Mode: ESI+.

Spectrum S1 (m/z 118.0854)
55.9311 193
58.0635 999 C3H8N+ (C2H4O2 lost)
60.9843 113
62.9248 94
Annotation: Ion formula C5H12NO2+; adduct and structure open. Likely class: Carboxylic acids and derivatives. Confidence 0.97. Elutes at 0.2 min.

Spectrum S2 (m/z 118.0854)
56.0486 272 C3H6N+ (C2H6O2 lost)
58.0634 999 C3H8N+ (C2H4O2 lost)
62.9772 173
Annotation: Ion formula C5H12NO2+; adduct and structure open. Confidence 1.00. Elutes at 0.2 min.

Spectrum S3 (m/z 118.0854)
52.0282 176
57.0566 168
58.0640 999 C3H8N+ (C2H4O2 lost)
60.9902 55
62.9252 88
64.9230 113
65.0131 46
65.9252 126
Annotation: Ion formula C5H12NO2+; adduct and structure open. Confidence 0.97. Elutes at 0.5 min.

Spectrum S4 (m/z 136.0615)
50.0025 245 C3N+ (C2H6N4 lost)
51.0098 68
53.0136 183 C2HN2+ (C3H5N3 lost)
54.0316 258
55.0286 934 C2H3N2+ (C3H3N3 lost)
55.9331 680
65.0147 999 C3HN2+ (C2H5N3 lost)
66.0124 56
66.0342 116
67.0559 72
92.0480 83
95.0581 79
Annotation: Ion formula C5H6N5+; adduct and structure open. Confidence 1.00. Elutes at 0.6 min.

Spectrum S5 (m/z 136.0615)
51.0237 120
53.0143 233 C2HN2+ (C3H5N3 lost)
55.0301 268 C2H3N2+ (C3H3N3 lost)
55.9346 89
65.0136 999 C3HN2+ (C2H5N3 lost)
67.0294 177 C3H3N2+ (C2H3N3 lost)
76.0032 42
77.0144 193 C4HN2+ (CH5N3 lost)
Annotation: Ion formula C5H6N5+; adduct and structure open. Confidence 1.00. Elutes at 0.6 min.

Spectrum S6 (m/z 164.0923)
52.0180 42 C3H2N+ (C4H8N4 lost)
53.0141 154 C2HN2+ (C5H9N3 lost)
53.0254 292
54.0212 215
54.0331 76 C3H4N+ (C4H6N4 lost)
65.0129 169 C3HN2+ (C4H9N3 lost)
66.0223 999
67.0327 170
68.0363 42
69.0412 198
78.0366 73
81.0329 58
93.0199 40
Annotation: C7H10N5+; most likely C7H9N5 as [M+H]+. No structure assigned. Confidence 0.93. Elutes at 0.6 min.
Ranked candidates for C7H9N5 [M+H]+: 6-dimethylaminopurine, CN(C)c1ncnc2nc[nH]c12 (0.24); none of these (0.76)

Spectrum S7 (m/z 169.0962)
56.9600 123
68.0488 406 C4H6N+ (C4H7NO2 lost)
70.0649 999 C4H8N+ (C4H5NO2 lost)
75.8880 108
78.9975 234
81.0451 155 C4H5N2+ (C4H8O2 lost)
Annotation: C8H13N2O2+; most likely C8H12N2O2 as [M+H]+. No structure assigned. Confidence 0.92. Elutes at 0.7 min.
Ranked candidates for C8H12N2O2 [M+H]+: Cyclo(-Ala-Pro), CC1N=C(O)C2CCCN2C1=O (0.41); none of these (0.59)

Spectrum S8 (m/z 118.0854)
50.0116 157
53.0092 114
55.9345 227
56.0142 193 C2H2NO+ (C3H10O lost)
56.0504 286 C3H6N+ (C2H6O2 lost)
58.0638 999 C3H8N+ (C2H4O2 lost)
63.0200 41
Annotation: Ion formula C5H12NO2+; adduct and structure open. Confidence 0.98. Elutes at 0.7 min.

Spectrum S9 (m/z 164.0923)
51.0215 265 C4H3+ (C3H7N5 lost)
52.0194 198 C3H2N+ (C4H8N4 lost)
53.0117 123 C2HN2+ (C5H9N3 lost)
53.0364 165
53.9397 325
55.0273 139 C2H3N2+ (C5H7N3 lost)
57.0433 147 C2H5N2+ (C5H5N3 lost)
65.0128 168 C3HN2+ (C4H9N3 lost)
66.0208 999
67.0401 202
78.9955 200
82.0490 196
94.0387 211 C4H4N3+ (C3H6N2 lost)
104.0470 125
Annotation: C7H10N5+; most likely C7H9N5 as [M+H]+. No structure assigned. Confidence 0.92. Elutes at 0.7 min.
Ranked candidates: 6-dimethylaminopurine, CN(C)c1ncnc2nc[nH]c12 as [M+H]+ (0.29); 3-ethyl-[1,2,4]triazolo[4,3-b]pyridazin-8-amine, CCc1nnc2c(N)ccnn12 as [M+H]+ (0.06); 3,9-dimethyladenine, Cn1cnc2c(N)nc[n+](C)c21 as [M]+ (0.05); none of these (0.60)

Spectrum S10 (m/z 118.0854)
50.0125 339
51.0235 999 C4H3+ (CH9NO2 lost)
58.0645 488 C3H8N+ (C2H4O2 lost)
65.0389 229 C5H5+ (2 H2O + NH3 lost)
Annotation: Ion formula C5H12NO2+; adduct and structure open. Confidence 0.96. Elutes at 0.9 min.

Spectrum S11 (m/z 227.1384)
54.0336 83 C3H4N+ (C8H15NO3 lost)
55.0586 53
57.0573 61
58.0642 233 C3H8N+ (C8H11NO3 lost)
67.0432 114
68.0490 999 C4H6N+ (C7H13NO3 lost)
71.9549 74
80.0502 96 C5H6N+ (C6H13NO3 lost)
86.0613 44 C4H8NO+ (C7H11NO2 lost)
93.0528 50 C3H9O3+ (C8H10N2 lost)
103.0542 46 C8H7+ (C3H12N2O3 lost)
107.0632 78
Annotation: C11H19N2O3+; most likely C11H18N2O3 as [M+H]+. No structure assigned. Confidence 0.93. Elutes at 1.0 min.
Ranked candidates for C11H18N2O3 [M+H]+: CC(C)CC1NC(=O)C2C(O)CCN2C1=O (0.10); cyclo(L-Leu-L-4-Hyp), CC(C)CC1NC(=O)C2CC(O)CN2C1=O (0.09); CCC(C)C1NC(=O)C2C(O)CCN2C1=O (0.06); CCC(C)C1NC(=O)C2CC(O)CN2C1=O (0.04); none of these (0.71)

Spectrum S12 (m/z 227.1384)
56.0455 75
57.0308 66
58.0646 270 C3H8N+ (C8H11NO3 lost)
59.0697 108
67.0402 79
68.0492 999 C4H6N+ (C7H13NO3 lost)
69.0556 84
70.0489 87
72.0387 64
78.0325 51 C5H4N+ (C6H15NO3 lost)
84.0390 68
86.0571 78
111.0911 65 C6H11N2+ (C5H8O3 lost)
208.9316 45
Annotation: C11H19N2O3+; most likely C11H18N2O3 as [M+H]+. No structure assigned. Confidence 0.94. Elutes at 1.0 min.
Ranked candidates for C11H18N2O3 [M+H]+: CC(C)CC1NC(=O)C2C(O)CCN2C1=O (0.10); cyclo(L-Leu-L-4-Hyp), CC(C)CC1NC(=O)C2CC(O)CN2C1=O (0.09); CCC(C)C1NC(=O)C2C(O)CCN2C1=O (0.06); CCC(C)C1NC(=O)C2CC(O)CN2C1=O (0.04); none of these (0.71)

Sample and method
Sample origin: Antarctic bacteria
Acquired on: Agilent QTOF
Preparation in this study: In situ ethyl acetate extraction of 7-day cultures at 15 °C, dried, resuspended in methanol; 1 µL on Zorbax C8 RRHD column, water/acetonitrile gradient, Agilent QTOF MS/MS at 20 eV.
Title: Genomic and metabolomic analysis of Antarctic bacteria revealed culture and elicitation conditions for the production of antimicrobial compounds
Tags: Metabolome, Antarctic, Bacteria
